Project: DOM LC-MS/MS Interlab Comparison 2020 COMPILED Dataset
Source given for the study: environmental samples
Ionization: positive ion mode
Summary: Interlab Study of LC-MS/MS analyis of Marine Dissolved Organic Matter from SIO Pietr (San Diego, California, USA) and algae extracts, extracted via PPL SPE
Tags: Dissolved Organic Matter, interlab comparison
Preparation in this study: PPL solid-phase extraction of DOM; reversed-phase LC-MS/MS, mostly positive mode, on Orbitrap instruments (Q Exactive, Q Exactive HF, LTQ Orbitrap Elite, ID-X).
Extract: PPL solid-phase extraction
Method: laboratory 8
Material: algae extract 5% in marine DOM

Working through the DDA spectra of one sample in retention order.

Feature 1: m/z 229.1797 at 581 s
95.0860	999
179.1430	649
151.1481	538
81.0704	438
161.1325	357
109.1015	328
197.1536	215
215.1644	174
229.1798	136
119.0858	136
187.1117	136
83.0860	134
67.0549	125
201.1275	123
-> Ion C13H25O3+, likely [M+H]+ of C13H24O3; structure open. Estimated probability 0.95.
Annotated peaks: m/z 67.0549 C5H7+ (C8H18O3 lost); m/z 81.0704 C6H9+ (C7H16O3 lost); m/z 83.0860 C6H11+ (C7H14O3 lost); m/z 95.0860 C7H11+ (C6H14O3 lost); m/z 109.1015 C8H13+ (C5H12O3 lost); m/z 119.0858 C9H11+ (C4H14O3 lost); m/z 151.1481 C11H19+ (C2H6O3 lost); m/z 161.1325 C12H17+ (CH8O3 lost); m/z 179.1430 C12H19O+ (CH6O2 lost); m/z 197.1536 C12H21O2+ (CH4O lost); m/z 215.1644 C12H23O3+ (CH2 lost); m/z 229.1798 C13H25O3+ (precursor)

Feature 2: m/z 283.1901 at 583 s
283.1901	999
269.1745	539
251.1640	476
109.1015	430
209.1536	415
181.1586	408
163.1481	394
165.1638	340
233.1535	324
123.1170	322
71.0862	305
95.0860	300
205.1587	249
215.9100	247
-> Ion formula C16H27O4+; adduct and structure open. Estimated probability 0.97.
Annotated peaks: m/z 71.0862 C5H11+; m/z 95.0860 C7H11+ (C9H16O4 lost); m/z 109.1015 C8H13+ (C8H14O4 lost); m/z 123.1170 C9H15+ (C7H12O4 lost); m/z 163.1481 C12H19+ (C4H8O4 lost); m/z 165.1638 C12H21+ (C4H6O4 lost); m/z 181.1586 C12H21O+ (C4H6O3 lost); m/z 205.1587 C14H21O+ (C2H6O3 lost); m/z 209.1536 C13H21O2+ (C3H6O2 lost); m/z 233.1535 C15H21O2+ (CH6O2 lost); m/z 251.1640 C15H23O3+ (CH4O lost); m/z 269.1745 C15H25O4+ (CH2 lost); m/z 283.1901 C16H27O4+ (precursor)

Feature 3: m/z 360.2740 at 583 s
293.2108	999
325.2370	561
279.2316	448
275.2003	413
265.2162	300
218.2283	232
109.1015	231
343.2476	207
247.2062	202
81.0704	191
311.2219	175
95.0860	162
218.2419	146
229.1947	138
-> Ion formula C19H38NO5+; adduct and structure open. Estimated probability 1.00.
Annotated peaks: m/z 81.0704 C6H9+; m/z 95.0860 C7H11+; m/z 109.1015 C8H13+; m/z 229.1947 C17H25+ (C2H13NO5 lost); m/z 247.2062 C17H27O+ (C2H11NO4 lost); m/z 265.2162 C17H29O2+ (C2H9NO3 lost); m/z 275.2003 C18H27O2+ (CH11NO3 lost); m/z 279.2316 C18H31O2+ (CH7NO3 lost); m/z 293.2108 C18H29O3+ (CH9NO2 lost); m/z 311.2219 C18H31O4+ (CH7NO lost); m/z 325.2370 C19H33O4+ (H2O + NH3 lost); m/z 343.2476 C19H35O5+ (NH3 lost)

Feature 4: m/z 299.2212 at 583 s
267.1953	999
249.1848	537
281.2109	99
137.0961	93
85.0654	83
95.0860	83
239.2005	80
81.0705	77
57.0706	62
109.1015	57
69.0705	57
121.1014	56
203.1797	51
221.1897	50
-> Ion C17H31O4+, likely [M+H]+ of C17H30O4; structure open. Estimated probability 0.98.
Annotated peaks: m/z 57.0706 C4H9+; m/z 69.0705 C5H9+; m/z 81.0705 C6H9+; m/z 85.0654 C5H9O+; m/z 95.0860 C7H11+; m/z 109.1015 C8H13+ (C9H18O4 lost); m/z 121.1014 C9H13+ (C8H18O4 lost); m/z 137.0961 C9H13O+ (C8H18O3 lost); m/z 203.1797 C15H23+ (C2H8O4 lost); m/z 221.1897 C15H25O+ (C2H6O3 lost); m/z 239.2005 C15H27O2+ (C2H4O2 lost); m/z 249.1848 C16H25O2+ (CH6O2 lost); m/z 267.1953 C16H27O3+ (CH4O lost); m/z 281.2109 C17H29O3+ (H2O lost)

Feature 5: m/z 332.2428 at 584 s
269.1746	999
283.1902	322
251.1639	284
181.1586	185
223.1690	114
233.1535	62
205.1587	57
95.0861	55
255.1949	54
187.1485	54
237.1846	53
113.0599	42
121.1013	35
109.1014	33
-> Ion formula C17H34NO5+; adduct and structure open. Estimated probability 1.00.
Annotated peaks: m/z 95.0861 C7H11+; m/z 113.0599 C6H9O2+; m/z 181.1586 C12H21O+ (C5H13NO4 lost); m/z 187.1485 C14H19+ (C3H15NO5 lost); m/z 205.1587 C14H21O+ (C3H13NO4 lost); m/z 223.1690 C14H23O2+ (C3H11NO3 lost); m/z 233.1535 C15H21O2+ (C2H13NO3 lost); m/z 237.1846 C15H25O2+ (C2H9NO3 lost); m/z 251.1639 C15H23O3+ (C2H11NO2 lost); m/z 269.1746 C15H25O4+ (C2H9NO lost); m/z 283.1902 C16H27O4+ (CH7NO lost)

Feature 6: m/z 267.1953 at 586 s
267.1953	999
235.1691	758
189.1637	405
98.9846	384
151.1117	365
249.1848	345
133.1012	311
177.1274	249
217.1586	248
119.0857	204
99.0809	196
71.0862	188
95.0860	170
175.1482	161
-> Ion formula C16H27O3+; adduct and structure open. Estimated probability 0.99.
Annotated peaks: m/z 71.0862 C5H11+ (C11H16O3 lost); m/z 95.0860 C7H11+ (C9H16O3 lost); m/z 99.0809 C6H11O+ (C10H16O2 lost); m/z 119.0857 C9H11+ (C7H16O3 lost); m/z 133.1012 C10H13+ (C6H14O3 lost); m/z 151.1117 C10H15O+ (C6H12O2 lost); m/z 175.1482 C13H19+ (C3H8O3 lost); m/z 177.1274 C12H17O+ (C4H10O2 lost); m/z 189.1637 C14H21+ (C2H6O3 lost); m/z 217.1586 C15H21O+ (CH6O2 lost); m/z 235.1691 C15H23O2+ (CH4O lost); m/z 249.1848 C16H25O2+ (H2O lost); m/z 267.1953 C16H27O3+ (precursor)

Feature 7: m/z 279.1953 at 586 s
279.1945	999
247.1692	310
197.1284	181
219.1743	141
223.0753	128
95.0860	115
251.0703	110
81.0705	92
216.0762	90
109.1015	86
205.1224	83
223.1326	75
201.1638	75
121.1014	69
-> Ion formula C17H27O3+; adduct and structure open. Estimated probability 0.99.
Annotated peaks: m/z 81.0705 C6H9+ (C11H18O3 lost); m/z 95.0860 C7H11+ (C10H16O3 lost); m/z 109.1015 C8H13+ (C9H14O3 lost); m/z 121.1014 C9H13+ (C8H14O3 lost); m/z 201.1638 C15H21+ (C2H6O3 lost); m/z 205.1224 C13H17O2+ (C4H10O lost); m/z 219.1743 C15H23O+ (C2H4O2 lost); m/z 223.1326 C13H19O3+ (C4H8 lost); m/z 247.1692 C16H23O2+ (CH4O lost); m/z 279.1945 C17H27O3+ (precursor)

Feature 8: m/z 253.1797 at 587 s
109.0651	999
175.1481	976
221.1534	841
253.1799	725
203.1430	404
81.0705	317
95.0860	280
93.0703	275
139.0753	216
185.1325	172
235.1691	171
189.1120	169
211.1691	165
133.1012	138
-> Level 3: related to the [M+H]+ ion of Methyl jasmonate, CCC=CCC1C(=O)CCC1CC(=O)OC, with +C2H4 (+28.0313 Da). That gives C15H24O3 ([M+H]+). The formula is firmer than the structure.
Annotated peaks: m/z 81.0705 C6H9+ (C9H16O3 lost); m/z 93.0703 C7H9+ (C8H16O3 lost); m/z 95.0860 C7H11+ (C8H14O3 lost); m/z 109.0651 C7H9O+ (C8H16O2 lost); m/z 133.1012 C10H13+ (C5H12O3 lost); m/z 175.1481 C13H19+ (C2H6O3 lost); m/z 203.1430 C14H19O+ (CH6O2 lost); m/z 221.1534 C14H21O2+ (CH4O lost); m/z 235.1691 C15H23O2+ (H2O lost); m/z 253.1799 C15H25O3+ (precursor)
